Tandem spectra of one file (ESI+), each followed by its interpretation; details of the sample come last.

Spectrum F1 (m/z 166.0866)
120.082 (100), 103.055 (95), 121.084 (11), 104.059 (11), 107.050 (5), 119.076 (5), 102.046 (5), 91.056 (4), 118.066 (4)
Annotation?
C9H11NO2, [M+H]+: Phenylalanine or an isomer (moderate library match). c1ccccc1CC(N)C(=O)O. (Carboxylic acids and derivatives). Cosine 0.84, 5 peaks. Retention time: 33 s.
Fragment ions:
  120.082: C8H10N+ (CH2O2 lost)
  118.066: C8H8N+ (CH4O2 lost)
  107.050: C7H7O+ (C2H5NO lost)
  103.055: C8H7+ (CH5NO2 lost)
  91.056: C7H7+ (C2H5NO2 lost)

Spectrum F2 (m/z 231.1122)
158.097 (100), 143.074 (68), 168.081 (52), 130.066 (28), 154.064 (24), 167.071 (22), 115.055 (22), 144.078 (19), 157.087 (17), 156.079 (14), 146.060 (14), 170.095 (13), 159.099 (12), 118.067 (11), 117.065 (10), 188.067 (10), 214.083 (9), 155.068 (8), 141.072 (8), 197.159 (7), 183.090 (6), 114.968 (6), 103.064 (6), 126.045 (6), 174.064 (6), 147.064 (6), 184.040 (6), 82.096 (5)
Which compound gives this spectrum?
Formula C13H14N2O2, ion [M+H]+. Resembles Tetrahydroharman-3-carboxylic acid (CC1NC(C(=O)O)Cc2c1[nH]c1ccccc21) but not peak for peak; possibly an isomer. Compound class: Alkaloids and derivatives > Harmala alkaloids. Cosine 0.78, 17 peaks. Retention time: 170 s.
Fragment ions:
  170.095: C12H12N+ (CH3NO2 lost)
  168.081: C12H10N+ (CH5NO2 lost)
  158.097: C11H12N+ (C2H3NO2 lost)
  156.079: C11H10N+ (C2H5NO2 lost)
  154.064: C11H8N+ (C2H7NO2 lost)
  146.060: C9H8NO+ (C4H7NO lost)
  130.066: C9H8N+ (C4H7NO2 lost)
  118.067: C8H8N+ (C5H7NO2 lost)
  117.065: C4H9N2O2+ (C9H6 lost)

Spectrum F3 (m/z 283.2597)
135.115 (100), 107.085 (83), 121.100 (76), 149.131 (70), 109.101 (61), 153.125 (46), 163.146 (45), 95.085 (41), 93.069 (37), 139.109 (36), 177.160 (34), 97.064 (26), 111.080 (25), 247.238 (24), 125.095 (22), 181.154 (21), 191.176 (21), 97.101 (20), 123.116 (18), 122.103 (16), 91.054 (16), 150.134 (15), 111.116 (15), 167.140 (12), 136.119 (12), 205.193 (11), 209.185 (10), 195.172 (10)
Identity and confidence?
Composition C18H35O2+; not identified further. Another ion of the same compound would help confirm this. (p = 0.98). Retention time: 618 s.
Fragment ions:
  205.193: C15H25+ (C3H10O2 lost)
  135.115: C10H15+ (C8H20O2 lost)
  125.095: C8H13O+ (C10H22O lost)
  123.116: C9H15+ (C9H20O2 lost)
  121.100: C9H13+ (C9H22O2 lost)
  111.116: C8H15+ (C10H20O2 lost)
  111.080: C7H11O+ (C11H24O lost)
  109.101: C8H13+ (C10H22O2 lost)
  107.085: C8H11+ (C10H24O2 lost)
  97.101: C7H13+ (C11H22O2 lost)
  97.064: C6H9O+ (C12H26O lost)
  95.085: C7H11+ (C11H24O2 lost)
  93.069: C7H9+ (C11H26O2 lost)
  91.054: C7H7+ (C11H28O2 lost)

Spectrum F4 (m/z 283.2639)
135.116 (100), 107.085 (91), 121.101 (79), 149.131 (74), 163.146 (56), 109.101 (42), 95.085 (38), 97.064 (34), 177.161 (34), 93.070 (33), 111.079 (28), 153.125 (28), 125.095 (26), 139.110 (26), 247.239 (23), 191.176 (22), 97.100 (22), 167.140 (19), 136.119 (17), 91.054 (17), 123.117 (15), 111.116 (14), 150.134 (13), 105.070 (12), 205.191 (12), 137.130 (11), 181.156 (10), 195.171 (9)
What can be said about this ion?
Composition C18H35O2+; not identified further. Another ion of the same compound would help confirm this. (p = 0.98). Retention time: 619 s.
Fragment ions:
  149.131: C11H17+ (C7H18O2 lost)
  139.110: C9H15O+ (C9H20O lost)
  135.116: C10H15+ (C8H20O2 lost)
  125.095: C8H13O+ (C10H22O lost)
  123.117: C9H15+ (C9H20O2 lost)
  121.101: C9H13+ (C9H22O2 lost)
  111.116: C8H15+ (C10H20O2 lost)
  111.079: C7H11O+ (C11H24O lost)
  109.101: C8H13+ (C10H22O2 lost)
  107.085: C8H11+ (C10H24O2 lost)
  105.070: C8H9+ (C10H26O2 lost)
  97.100: C7H13+ (C11H22O2 lost)
  97.064: C6H9O+ (C12H26O lost)
  95.085: C7H11+ (C11H24O2 lost)
  93.070: C7H9+ (C11H26O2 lost)
  91.054: C7H7+ (C11H28O2 lost)

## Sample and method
Source: Homo sapiens
Acquired on: maXis
Study design: MS/MS data were collected from human stool samples in a time course study.
This injection: material: stool; method: maXis instrument, MS/MS
Study: Human Stool Study from Human Stool
Accession: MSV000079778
